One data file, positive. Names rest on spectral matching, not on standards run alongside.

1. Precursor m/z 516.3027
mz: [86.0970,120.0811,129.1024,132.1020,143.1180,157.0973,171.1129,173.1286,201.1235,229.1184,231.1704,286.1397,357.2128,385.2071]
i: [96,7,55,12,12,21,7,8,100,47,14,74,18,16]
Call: C23H42N5O8+; most likely C23H41N5O8 as [M+H]+. No structure assigned. Estimated probability 0.99. Retention 284 s.
Assigned peaks: 86.0970: C5H12N+; 120.0811: C8H10N+; 129.1024: C6H13N2O+; 132.1020: C6H14NO2+; 143.1180: C7H15N2O+; 157.0973: C7H13N2O2+; 171.1129: C8H15N2O2+; 173.1286: C8H17N2O2+; 201.1235: C9H17N2O3+; 229.1184: C10H17N2O4+; 231.1704: C11H23N2O3+; 286.1397: C12H20N3O5+

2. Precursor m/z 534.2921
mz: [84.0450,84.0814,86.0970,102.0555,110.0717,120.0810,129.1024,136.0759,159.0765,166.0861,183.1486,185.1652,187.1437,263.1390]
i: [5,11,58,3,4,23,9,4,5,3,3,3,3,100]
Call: Ion formula C26H40N5O7+; adduct and structure open. Estimated probability 0.99. Retention 312 s.
Assigned peaks: 84.0450: C4H6NO+; 84.0814: C5H10N+; 86.0970: C5H12N+; 110.0717: C5H8N3+; 120.0810: C8H10N+; 129.1024: C6H13N2O+; 136.0759: C8H10NO+; 159.0765: C6H11N2O3+; 263.1390: C14H19N2O3+

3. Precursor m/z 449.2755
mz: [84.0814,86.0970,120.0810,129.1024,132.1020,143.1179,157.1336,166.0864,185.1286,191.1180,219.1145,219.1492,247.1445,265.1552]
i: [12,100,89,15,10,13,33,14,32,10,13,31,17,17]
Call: C23H37N4O5+; most likely C23H36N4O5 as [M+H]+. No structure assigned. Estimated probability 0.98. Retention 302 s.
Assigned peaks: 84.0814: C5H10N+; 86.0970: C5H12N+; 120.0810: C8H10N+; 129.1024: C6H13N2O+; 132.1020: C6H14NO2+; 143.1179: C7H15N2O+; 157.1336: C8H17N2O+; 166.0864: C9H12NO2+; 185.1286: C9H17N2O2+; 191.1180: C11H15N2O+; 219.1492: C13H19N2O+; 247.1445: C14H19N2O2+; 265.1552: C14H21N2O3+

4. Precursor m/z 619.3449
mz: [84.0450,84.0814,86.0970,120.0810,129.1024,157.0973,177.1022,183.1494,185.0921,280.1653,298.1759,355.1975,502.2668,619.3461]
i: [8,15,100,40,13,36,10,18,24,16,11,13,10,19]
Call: C30H47N6O8+; most likely C30H46N6O8 as [M+H]+. No structure assigned. Class: Polypeptides. Estimated probability 0.92. Retention 306 s.
Assigned peaks: 84.0450: C4H6NO+; 84.0814: C5H10N+; 86.0970: C5H12N+; 120.0810: C8H10N+; 129.1024: C6H13N2O+; 157.0973: C7H13N2O2+; 177.1022: C10H13N2O+; 183.1494: C10H19N2O+; 185.0921: C8H13N2O3+; 280.1653: C14H22N3O3+; 298.1759: C14H24N3O4+; 355.1975: C16H27N4O5+; 502.2668: C25H36N5O6+; 619.3461: precursor

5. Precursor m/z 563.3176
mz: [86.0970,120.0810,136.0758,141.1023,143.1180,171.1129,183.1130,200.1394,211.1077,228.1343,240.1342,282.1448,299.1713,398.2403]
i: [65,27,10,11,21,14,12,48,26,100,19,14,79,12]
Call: C27H43N6O7+; most likely C27H42N6O7 as [M+H]+. No structure assigned. Class: Carboxylic acids and derivatives. Estimated probability 0.98. Retention 309 s.
Candidates for C27H42N6O7 [M+H]+, with the chance of each: CC(C)CC(NC(=O)C(N)CC(N)=O)C(=O)NC(C)C(=O)NC(C(=O)NC(Cc1ccccc1)C(=O)O)C(C)C (in silico) 20%; something else 80%
Assigned peaks: 86.0970: C5H12N+; 120.0810: C8H10N+; 136.0758: C8H10NO+; 141.1023: C7H13N2O+; 143.1180: C7H15N2O+; 171.1129: C8H15N2O2+; 183.1130: C9H15N2O2+; 200.1394: C9H18N3O2+; 211.1077: C10H15N2O3+; 228.1343: C10H18N3O3+; 240.1342: C11H18N3O3+; 282.1448: C13H20N3O4+; 299.1713: C13H23N4O4+; 398.2403: C18H32N5O5+

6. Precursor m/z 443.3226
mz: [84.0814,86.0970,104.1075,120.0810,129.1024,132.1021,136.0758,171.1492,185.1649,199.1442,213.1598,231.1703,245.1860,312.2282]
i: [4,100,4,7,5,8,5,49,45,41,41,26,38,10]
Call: C22H43N4O5+; most likely C22H42N4O5 as [M+H]+. No structure assigned. Estimated probability 0.99. Retention 304 s.
Assigned peaks: 84.0814: C5H10N+; 86.0970: C5H12N+; 104.1075: C5H14NO+; 120.0810: C8H10N+; 129.1024: C6H13N2O+; 132.1021: C6H14NO2+; 136.0758: C8H10NO+; 171.1492: C9H19N2O+; 185.1649: C10H21N2O+; 199.1442: C10H19N2O2+; 213.1598: C11H21N2O2+; 231.1703: C11H23N2O3+; 245.1860: C12H25N2O3+; 312.2282: C16H30N3O3+

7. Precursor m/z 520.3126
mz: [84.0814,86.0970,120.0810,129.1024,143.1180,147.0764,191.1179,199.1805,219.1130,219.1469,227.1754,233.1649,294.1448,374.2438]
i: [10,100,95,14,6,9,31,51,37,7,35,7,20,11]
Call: C26H42N5O6+; most likely C26H41N5O6 as [M+H]+. No structure assigned. Estimated probability 1.00. Retention 286 s.
Assigned peaks: 84.0814: C5H10N+; 86.0970: C5H12N+; 120.0810: C8H10N+; 129.1024: C6H13N2O+; 143.1180: C7H15N2O+; 147.0764: C5H11N2O3+; 191.1179: C11H15N2O+; 199.1805: C11H23N2O+; 219.1130: C12H15N2O2+; 227.1754: C12H23N2O2+; 233.1649: C14H21N2O+; 294.1448: C14H20N3O4+; 374.2438: C21H32N3O3+

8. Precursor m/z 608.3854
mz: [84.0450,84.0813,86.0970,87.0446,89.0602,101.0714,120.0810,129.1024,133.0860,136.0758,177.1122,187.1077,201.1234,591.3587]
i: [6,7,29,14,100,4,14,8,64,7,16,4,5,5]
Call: Ion formula C26H58NO14+; adduct and structure open. Estimated probability 0.99. Retention 272 s.
Assigned peaks: 87.0446: C4H7O2+; 89.0602: C4H9O2+; 133.0860: C6H13O3+; 177.1122: C8H17O4+; 591.3587: C26H55O14+

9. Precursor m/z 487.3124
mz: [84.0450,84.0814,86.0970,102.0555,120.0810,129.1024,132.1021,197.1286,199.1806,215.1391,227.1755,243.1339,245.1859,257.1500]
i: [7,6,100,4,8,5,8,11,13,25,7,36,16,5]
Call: C23H43N4O7+; most likely C23H42N4O7 as [M+H]+. No structure assigned. Estimated probability 0.98. Retention 306 s.
Assigned peaks: 84.0450: C4H6NO+; 84.0814: C5H10N+; 86.0970: C5H12N+; 102.0555: C4H8NO2+; 120.0810: C8H10N+; 129.1024: C6H13N2O+; 132.1021: C6H14NO2+; 197.1286: C10H17N2O2+; 199.1806: C11H23N2O+; 215.1391: C10H19N2O3+; 227.1755: C12H23N2O2+; 243.1339: C11H19N2O4+; 245.1859: C12H25N2O3+; 257.1500: C12H21N2O4+

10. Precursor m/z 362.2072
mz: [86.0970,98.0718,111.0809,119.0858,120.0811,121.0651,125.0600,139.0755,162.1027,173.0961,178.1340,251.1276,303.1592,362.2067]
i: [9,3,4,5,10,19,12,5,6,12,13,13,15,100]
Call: Best ion formula, uncertain: C19H28N3O4+. This ion alone may not settle the call. Estimated probability 0.73. Retention 289 s.
Assigned peaks: 86.0970: C5H12N+; 98.0718: C4H8N3+; 111.0809: C7H11O+; 119.0858: C9H11+; 120.0811: C8H10N+; 121.0651: C8H9O+; 125.0600: C7H9O2+; 139.0755: C8H11O2+; 162.1027: C9H12N3+; 173.0961: C12H13O+; 178.1340: C10H16N3+; 251.1276: C14H19O4+; 303.1592: C18H23O4+; 362.2067: precursor

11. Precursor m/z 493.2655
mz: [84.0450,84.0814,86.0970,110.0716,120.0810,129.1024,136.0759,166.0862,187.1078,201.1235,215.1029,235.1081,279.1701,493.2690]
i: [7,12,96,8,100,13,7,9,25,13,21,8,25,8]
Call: C24H37N4O7+; most likely C24H36N4O7 as [M+H]+. No structure assigned. Estimated probability 0.94. Retention 310 s.
Assigned peaks: 84.0450: C4H6NO+; 84.0814: C5H10N+; 86.0970: C5H12N+; 110.0716: C5H8N3+; 120.0810: C8H10N+; 129.1024: C6H13N2O+; 136.0759: C8H10NO+; 166.0862: C9H12NO2+; 187.1078: C8H15N2O3+; 201.1235: C9H17N2O3+; 215.1029: C9H15N2O4+; 235.1081: C12H15N2O3+; 279.1701: C15H23N2O3+; 493.2690: precursor

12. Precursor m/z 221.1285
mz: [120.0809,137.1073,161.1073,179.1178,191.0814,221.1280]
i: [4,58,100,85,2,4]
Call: C12H17N2O2+; most likely C12H16N2O2 as [M+H]+. No structure assigned. Class: Benzene and substituted derivatives. Estimated probability 1.00. Retention 276 s.
Candidates for C12H16N2O2 [M+H]+, with the chance of each: N-(2-acetamido-4,5-dimethylphenyl)acetamide, CC(=O)Nc1cc(C)c(C)cc1NC(C)=O 30%; something else 70%
Assigned peaks: 137.1073: C8H13N2+; 161.1073: C10H13N2+; 179.1178: C10H15N2O+; 221.1280: precursor

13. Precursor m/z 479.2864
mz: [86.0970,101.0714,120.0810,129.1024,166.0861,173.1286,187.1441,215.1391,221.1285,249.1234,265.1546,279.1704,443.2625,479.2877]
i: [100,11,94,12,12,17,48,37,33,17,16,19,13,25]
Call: C24H39N4O6+; most likely C24H38N4O6 as [M+H]+. No structure assigned. Estimated probability 0.99. Retention 308 s.
Assigned peaks: 86.0970: C5H12N+; 101.0714: C4H9N2O+; 120.0810: C8H10N+; 129.1024: C6H13N2O+; 166.0861: C9H12NO2+; 173.1286: C8H17N2O2+; 187.1441: C9H19N2O2+; 215.1391: C10H19N2O3+; 221.1285: C12H17N2O2+; 249.1234: C13H17N2O3+; 265.1546: C14H21N2O3+; 279.1704: C15H23N2O3+; 479.2877: precursor

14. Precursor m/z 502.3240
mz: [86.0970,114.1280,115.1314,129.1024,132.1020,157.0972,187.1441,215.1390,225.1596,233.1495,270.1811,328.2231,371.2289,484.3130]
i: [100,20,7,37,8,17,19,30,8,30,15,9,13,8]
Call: C23H44N5O7+; most likely C23H43N5O7 as [M+H]+. No structure assigned. Estimated probability 0.93. Retention 299 s.
Assigned peaks: 86.0970: C5H12N+; 114.1280: C7H16N+; 129.1024: C6H13N2O+; 132.1020: C6H14NO2+; 157.0972: C7H13N2O2+; 187.1441: C9H19N2O2+; 215.1390: C10H19N2O3+; 225.1596: C12H21N2O2+; 233.1495: C10H21N2O4+; 270.1811: C13H24N3O3+; 328.2231: C16H30N3O4+; 371.2289: C17H31N4O5+; 484.3130: C23H42N5O6+

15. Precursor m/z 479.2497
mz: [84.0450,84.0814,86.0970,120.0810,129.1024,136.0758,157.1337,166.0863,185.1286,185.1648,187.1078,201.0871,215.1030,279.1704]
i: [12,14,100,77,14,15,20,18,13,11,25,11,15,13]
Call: C23H35N4O7+; most likely C23H34N4O7 as [M+H]+. No structure assigned. Estimated probability 0.95. Retention 275 s.
Assigned peaks: 84.0450: C4H6NO+; 84.0814: C5H10N+; 86.0970: C5H12N+; 120.0810: C8H10N+; 129.1024: C6H13N2O+; 136.0758: C8H10NO+; 157.1337: C8H17N2O+; 166.0863: C9H12NO2+; 185.1286: C9H17N2O2+; 185.1648: C10H21N2O+; 187.1078: C8H15N2O3+; 201.0871: C8H13N2O4+; 215.1030: C9H15N2O4+; 279.1704: C15H23N2O3+

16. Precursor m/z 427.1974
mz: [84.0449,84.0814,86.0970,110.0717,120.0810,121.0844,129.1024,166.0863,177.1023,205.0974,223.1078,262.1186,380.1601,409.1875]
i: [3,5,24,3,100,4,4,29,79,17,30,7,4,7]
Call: C22H27N4O5+; most likely C22H26N4O5 as [M+H]+. No structure assigned. Class: Carboxylic acids and derivatives. Estimated probability 0.99. Retention 298 s.
Candidates for C22H26N4O5 [M+H]+, with the chance of each: PheGlyGlyPhe, NC(Cc1ccccc1)C(=O)NCC(=O)NCC(=O)NC(Cc1ccccc1)C(=O)O 12%; NCC(=O)NC(Cc1ccccc1)C(=O)NCC(=O)NC(Cc1ccccc1)C(=O)O (in silico) 9%; NC(Cc1ccccc1)C(=O)NCC(=O)NC(Cc1ccccc1)C(=O)NCC(=O)O 3%; NCC(=O)NC(Cc1ccccc1)C(=O)OC(=O)C(Cc1ccccc1)NC(=O)CN (in silico) 3%; something else 73%
Assigned peaks: 84.0814: C5H10N+; 86.0970: C5H12N+; 120.0810: C8H10N+; 166.0863: C9H12NO2+; 177.1023: C10H13N2O+; 205.0974: C11H13N2O2+; 223.1078: C11H15N2O3+; 262.1186: C13H16N3O3+; 380.1601: C21H22N3O4+; 409.1875: C22H25N4O4+

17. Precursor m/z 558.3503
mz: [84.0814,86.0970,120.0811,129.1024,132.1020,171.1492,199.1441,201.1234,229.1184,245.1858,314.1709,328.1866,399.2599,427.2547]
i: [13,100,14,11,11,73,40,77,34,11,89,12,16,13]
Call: C26H48N5O8+; most likely C26H47N5O8 as [M+H]+. No structure assigned. Estimated probability 0.98. Retention 308 s.
Assigned peaks: 84.0814: C5H10N+; 86.0970: C5H12N+; 120.0811: C8H10N+; 129.1024: C6H13N2O+; 132.1020: C6H14NO2+; 171.1492: C9H19N2O+; 199.1441: C10H19N2O2+; 201.1234: C9H17N2O3+; 229.1184: C10H17N2O4+; 245.1858: C12H25N2O3+; 314.1709: C14H24N3O5+; 328.1866: C15H26N3O5+; 399.2599: C19H35N4O5+; 427.2547: C20H35N4O6+

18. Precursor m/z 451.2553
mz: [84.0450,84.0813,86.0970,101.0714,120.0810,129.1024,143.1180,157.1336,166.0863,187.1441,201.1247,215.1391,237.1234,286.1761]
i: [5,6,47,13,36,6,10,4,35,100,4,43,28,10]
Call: C22H35N4O6+; most likely C22H34N4O6 as [M+H]+. No structure assigned. Class: Polypeptides. Estimated probability 0.99. Retention 279 s.
Assigned peaks: 84.0450: C4H6NO+; 84.0813: C5H10N+; 86.0970: C5H12N+; 101.0714: C4H9N2O+; 120.0810: C8H10N+; 129.1024: C6H13N2O+; 143.1180: C7H15N2O+; 157.1336: C8H17N2O+; 166.0863: C9H12NO2+; 187.1441: C9H19N2O2+; 201.1247: C9H17N2O3+; 215.1391: C10H19N2O3+; 237.1234: C12H17N2O3+; 286.1761: C13H24N3O4+

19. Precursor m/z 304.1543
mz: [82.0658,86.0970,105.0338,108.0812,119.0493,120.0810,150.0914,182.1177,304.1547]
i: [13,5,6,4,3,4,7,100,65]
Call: [M+H]+ of Cocaine (C17H21NO4); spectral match. O=C(OC)C1C(OC(=O)c2ccccc2)CC2CCC1N2C Stereochemistry is not determined. Retention 291 s.
Assigned peaks: 82.0658: C5H8N+; 105.0338: C7H5O+ benzoyl; 108.0812: C7H10N+; 119.0493: C8H7O+; 150.0914: C9H12NO+; 182.1177: C10H16NO2+ from *C1CC2CCC(C1C(=O)OC)N2C; 304.1547: precursor

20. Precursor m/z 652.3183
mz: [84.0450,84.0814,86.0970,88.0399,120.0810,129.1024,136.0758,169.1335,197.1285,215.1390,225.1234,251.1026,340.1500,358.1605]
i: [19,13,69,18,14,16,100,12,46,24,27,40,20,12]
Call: C30H46N5O11+; most likely C30H45N5O11 as [M+H]+. No structure assigned. Estimated probability 0.99. Retention 291 s.
Assigned peaks: 84.0450: C4H6NO+; 84.0814: C5H10N+; 86.0970: C5H12N+; 88.0399: C3H6NO2+; 120.0810: C8H10N+; 129.1024: C6H13N2O+; 136.0758: C8H10NO+; 169.1335: C9H17N2O+; 197.1285: C10H17N2O2+; 215.1390: C10H19N2O3+; 225.1234: C11H17N2O3+; 251.1026: C12H15N2O4+; 340.1500: C15H22N3O6+

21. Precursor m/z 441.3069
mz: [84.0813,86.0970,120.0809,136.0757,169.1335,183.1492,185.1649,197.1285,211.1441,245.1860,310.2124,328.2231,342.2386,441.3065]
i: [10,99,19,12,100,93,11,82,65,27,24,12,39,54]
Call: C22H41N4O5+; most likely C22H40N4O5 as [M+H]+. No structure assigned. Estimated probability 0.98. Retention 297 s.
Assigned peaks: 84.0813: C5H10N+; 86.0970: C5H12N+; 120.0809: C8H10N+; 136.0757: C8H10NO+; 169.1335: C9H17N2O+; 183.1492: C10H19N2O+; 185.1649: C10H21N2O+; 197.1285: C10H17N2O2+; 211.1441: C11H19N2O2+; 245.1860: C12H25N2O3+; 310.2124: C16H28N3O3+; 328.2231: C16H30N3O4+; 342.2386: C17H32N3O4+; 441.3065: precursor

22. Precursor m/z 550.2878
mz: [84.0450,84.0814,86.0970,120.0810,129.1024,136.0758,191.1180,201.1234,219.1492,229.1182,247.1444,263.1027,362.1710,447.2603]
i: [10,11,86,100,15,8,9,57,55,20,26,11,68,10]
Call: C26H40N5O8+; most likely C26H39N5O8 as [M+H]+. No structure assigned. Estimated probability 0.94. Retention 274 s.
Assigned peaks: 84.0450: C4H6NO+; 84.0814: C5H10N+; 86.0970: C5H12N+; 120.0810: C8H10N+; 129.1024: C6H13N2O+; 136.0758: C8H10NO+; 191.1180: C11H15N2O+; 201.1234: C9H17N2O3+; 219.1492: C13H19N2O+; 229.1182: C10H17N2O4+; 247.1444: C14H19N2O2+; 263.1027: C13H15N2O4+; 362.1710: C18H24N3O5+; 447.2603: C23H35N4O5+

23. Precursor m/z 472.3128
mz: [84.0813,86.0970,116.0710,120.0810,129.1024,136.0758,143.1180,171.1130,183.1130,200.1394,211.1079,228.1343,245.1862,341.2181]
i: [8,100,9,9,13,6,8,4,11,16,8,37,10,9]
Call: C22H42N5O6+; most likely C22H41N5O6 as [M+H]+. No structure assigned. Estimated probability 0.96. Retention 311 s.
Assigned peaks: 84.0813: C5H10N+; 86.0970: C5H12N+; 116.0710: C5H10NO2+; 120.0810: C8H10N+; 129.1024: C6H13N2O+; 136.0758: C8H10NO+; 143.1180: C7H15N2O+; 171.1130: C8H15N2O2+; 183.1130: C9H15N2O2+; 200.1394: C9H18N3O2+; 211.1079: C10H15N2O3+; 228.1343: C10H18N3O3+; 245.1862: C12H25N2O3+; 341.2181: C16H29N4O4+

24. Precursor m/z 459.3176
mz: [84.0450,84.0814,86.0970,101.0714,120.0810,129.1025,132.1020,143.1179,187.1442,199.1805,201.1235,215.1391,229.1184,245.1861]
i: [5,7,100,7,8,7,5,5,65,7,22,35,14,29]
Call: C22H43N4O6+; most likely C22H42N4O6 as [M+H]+. No structure assigned. Estimated probability 0.97. Retention 295 s.
Assigned peaks: 84.0450: C4H6NO+; 84.0814: C5H10N+; 86.0970: C5H12N+; 101.0714: C4H9N2O+; 120.0810: C8H10N+; 129.1025: C6H13N2O+; 132.1020: C6H14NO2+; 143.1179: C7H15N2O+; 187.1442: C9H19N2O2+; 199.1805: C11H23N2O+; 201.1235: C9H17N2O3+; 215.1391: C10H19N2O3+; 229.1184: C10H17N2O4+; 245.1861: C12H25N2O3+

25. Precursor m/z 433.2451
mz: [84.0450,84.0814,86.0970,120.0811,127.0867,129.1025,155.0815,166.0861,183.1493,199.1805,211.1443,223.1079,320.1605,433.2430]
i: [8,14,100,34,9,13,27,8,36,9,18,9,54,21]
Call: C22H33N4O5+; most likely C22H32N4O5 as [M+H]+. No structure assigned. Class: Polypeptides. Estimated probability 0.92. Retention 274 s.
Assigned peaks: 84.0450: C4H6NO+; 84.0814: C5H10N+; 86.0970: C5H12N+; 120.0811: C8H10N+; 127.0867: C6H11N2O+; 129.1025: C6H13N2O+; 155.0815: C7H11N2O2+; 166.0861: C9H12NO2+; 183.1493: C10H19N2O+; 199.1805: C11H23N2O+; 211.1443: C11H19N2O2+; 223.1079: C11H15N2O3+; 320.1605: C16H22N3O4+; 433.2430: precursor

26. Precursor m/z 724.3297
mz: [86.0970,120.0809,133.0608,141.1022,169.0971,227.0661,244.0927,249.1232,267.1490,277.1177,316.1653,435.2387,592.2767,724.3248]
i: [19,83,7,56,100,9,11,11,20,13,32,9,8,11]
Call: C35H46N7O10+; most likely C35H45N7O10 as [M+H]+. No structure assigned. Estimated probability 0.99. Retention 271 s.
Candidates for C35H45N7O10 [M+H]+, with the chance of each: CC(NC(=O)C1CCCN1)C(=O)NC(Cc1ccccc1)C(=O)NC(Cc1ccccc1)C(=O)NC(CCC(=O)O)C(=O)NC(CC(N)=O)C(=O)O (in silico) 21%; something else 79%
Assigned peaks: 86.0970: C5H12N+; 120.0809: C8H10N+; 133.0608: C4H9N2O3+; 141.1022: C7H13N2O+; 169.0971: C8H13N2O2+; 227.0661: C9H11N2O5+; 244.0927: C9H14N3O5+; 249.1232: C13H17N2O3+; 267.1490: C17H19N2O+; 277.1177: C12H15N5O3+•; 316.1653: C17H22N3O3+; 592.2767: C31H38N5O7+; 724.3248: precursor

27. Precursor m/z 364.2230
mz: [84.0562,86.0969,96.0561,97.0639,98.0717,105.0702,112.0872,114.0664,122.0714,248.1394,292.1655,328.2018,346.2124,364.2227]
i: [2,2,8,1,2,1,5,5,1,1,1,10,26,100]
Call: C19H30N3O4+; most likely C19H29N3O4 as [M+H]+. No structure assigned. Estimated probability 0.88. Retention 295 s.
Assigned peaks: 84.0562: C3H6N3+; 86.0969: C5H12N+; 96.0561: C4H6N3+; 98.0717: C4H8N3+; 105.0702: C8H9+; 112.0872: C5H10N3+; 114.0664: C4H8N3O+; 248.1394: C13H18N3O2+; 292.1655: C15H22N3O3+; 328.2018: C19H26N3O2+; 346.2124: C19H28N3O3+; 364.2227: precursor

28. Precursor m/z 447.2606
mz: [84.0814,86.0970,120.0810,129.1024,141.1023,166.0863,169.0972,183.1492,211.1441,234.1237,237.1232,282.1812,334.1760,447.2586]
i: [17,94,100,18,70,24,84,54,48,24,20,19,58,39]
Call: C23H35N4O5+; most likely C23H34N4O5 as [M+H]+. No structure assigned. Estimated probability 0.95. Retention 289 s.
Candidates for C23H34N4O5 [M+H]+, with the chance of each: CC(C)CC(N)C(=O)N1CCCC1C(=O)NC(C)C(=O)NC(Cc1ccccc1)C(=O)O (in silico) 6%; CCC(C)C(N)C(=O)N1CCCC1C(=O)NC(C)C(=O)NC(Cc1ccccc1)C(=O)O (in silico) 4%; something else 90%
Assigned peaks: 84.0814: C5H10N+; 86.0970: C5H12N+; 120.0810: C8H10N+; 129.1024: C6H13N2O+; 141.1023: C7H13N2O+; 166.0863: C9H12NO2+; 169.0972: C8H13N2O2+; 183.1492: C10H19N2O+; 211.1441: C11H19N2O2+; 234.1237: C12H16N3O2+; 237.1232: C12H17N2O3+; 282.1812: C14H24N3O3+; 334.1760: C17H24N3O4+; 447.2586: precursor

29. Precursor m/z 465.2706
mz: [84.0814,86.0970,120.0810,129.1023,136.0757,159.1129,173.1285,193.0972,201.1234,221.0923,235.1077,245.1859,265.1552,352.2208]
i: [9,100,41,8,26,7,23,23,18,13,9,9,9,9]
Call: C23H37N4O6+; most likely C23H36N4O6 as [M+H]+. No structure assigned. Class: Polypeptides. Estimated probability 0.95. Retention 297 s.
Assigned peaks: 84.0814: C5H10N+; 86.0970: C5H12N+; 120.0810: C8H10N+; 129.1023: C6H13N2O+; 136.0757: C8H10NO+; 159.1129: C7H15N2O2+; 173.1285: C8H17N2O2+; 193.0972: C10H13N2O2+; 201.1234: C9H17N2O3+; 221.0923: C11H13N2O3+; 235.1077: C12H15N2O3+; 245.1859: C12H25N2O3+; 265.1552: C14H21N2O3+

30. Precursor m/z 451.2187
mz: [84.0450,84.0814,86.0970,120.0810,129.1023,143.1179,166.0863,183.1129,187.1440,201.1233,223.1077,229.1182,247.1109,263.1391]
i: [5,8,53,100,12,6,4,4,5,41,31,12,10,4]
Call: C21H31N4O7+; most likely C21H30N4O7 as [M+H]+. No structure assigned. Estimated probability 0.97. Retention 270 s.
Candidates for C21H30N4O7 [M+H]+, with the chance of each: CCC(C)C(NC(=O)C(N)CC(=O)O)C(=O)NCC(=O)NC(Cc1ccccc1)C(=O)O (in silico) 16%; something else 84%
Assigned peaks: 84.0450: C4H6NO+; 84.0814: C5H10N+; 86.0970: C5H12N+; 120.0810: C8H10N+; 129.1023: C6H13N2O+; 143.1179: C7H15N2O+; 183.1129: C9H15N2O2+; 187.1440: C9H19N2O2+; 201.1233: C9H17N2O3+; 223.1077: C11H15N2O3+; 229.1182: C10H17N2O4+

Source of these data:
Source given for the study: Lingulodinium
MS platform: Q Exactive
This injection: material: seawater dissolved organic matter (PPL extracted); method: positive mode; setting: coastal pier, red tide bloom
Data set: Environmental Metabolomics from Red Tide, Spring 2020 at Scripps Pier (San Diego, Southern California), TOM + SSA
